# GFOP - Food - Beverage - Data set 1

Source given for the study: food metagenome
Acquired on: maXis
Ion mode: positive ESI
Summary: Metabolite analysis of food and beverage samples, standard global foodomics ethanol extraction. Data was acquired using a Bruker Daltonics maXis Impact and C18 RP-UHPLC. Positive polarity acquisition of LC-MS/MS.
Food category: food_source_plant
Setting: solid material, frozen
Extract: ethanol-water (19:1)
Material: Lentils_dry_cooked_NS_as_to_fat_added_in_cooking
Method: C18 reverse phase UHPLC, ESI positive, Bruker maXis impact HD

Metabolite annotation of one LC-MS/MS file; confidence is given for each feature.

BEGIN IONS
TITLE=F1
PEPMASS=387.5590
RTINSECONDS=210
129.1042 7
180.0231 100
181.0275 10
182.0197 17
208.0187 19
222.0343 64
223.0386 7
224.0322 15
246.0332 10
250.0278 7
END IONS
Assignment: Unknown.

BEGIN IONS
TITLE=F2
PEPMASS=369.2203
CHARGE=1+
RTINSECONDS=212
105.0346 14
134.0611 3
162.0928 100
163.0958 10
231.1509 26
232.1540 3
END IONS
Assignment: Main product ions: 231.1509 C14H19N2O+, 162.0928 C10H12NO+. C22H29N2O3+; most likely C22H28N2O3 as [M+H]+. No structure assigned. Estimated probability 0.98.

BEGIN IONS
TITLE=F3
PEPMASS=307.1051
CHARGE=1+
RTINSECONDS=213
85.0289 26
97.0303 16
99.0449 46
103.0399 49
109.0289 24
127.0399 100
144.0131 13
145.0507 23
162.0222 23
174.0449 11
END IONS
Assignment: Assigned ions: 127.0399 C6H7O3+, 103.0399 C4H7O3+. The ion is C12H19O9+. Estimated probability 1.00.
Structure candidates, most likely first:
CC(O)(CC(=O)O)CC(=O)OCC1OC(O)C(O)C(O)C1O as [M+H-H2O]+, p=30%
OCC1=CC(O)C(O)C(OC2C(CO)OC(O)C(O)C2O)O1 as [M+H-H2O]+, p=4%
CC(=O)OCC1OC(OC2COC(=O)C2)C(O)C(O)C1O as [M+H]+ (in silico), p=4%
not listed, p=62%

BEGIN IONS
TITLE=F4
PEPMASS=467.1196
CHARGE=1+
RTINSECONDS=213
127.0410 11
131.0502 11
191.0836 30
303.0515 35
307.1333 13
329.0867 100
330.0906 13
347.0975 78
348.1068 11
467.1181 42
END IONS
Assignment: Main product ions: 303.0515 C13H12NaO7+, 131.0502 C9H7O+, 127.0410 C6H7O3+. C19H24NaO12+; most likely C19H24O12 as [M+Na]+. No structure assigned. Estimated probability 0.95.

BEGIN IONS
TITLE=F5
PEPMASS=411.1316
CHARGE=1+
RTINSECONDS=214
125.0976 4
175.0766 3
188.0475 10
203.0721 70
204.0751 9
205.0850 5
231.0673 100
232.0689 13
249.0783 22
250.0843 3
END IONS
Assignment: Assigned ions: 249.0783 C13H13O5+, 231.0673 C13H11O4+, 205.0850 C12H13O3+, 203.0721 C12H11O3+. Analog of Tinnevellin glucoside (COc1cc(OC2OC(CO)C(O)C(O)C2O)cc2cc(C)c(C(C)=O)c(O)c12); mass difference +1.9793, +O -CH2. Formula C19H22O10, [M+H]+. The link is tentative.
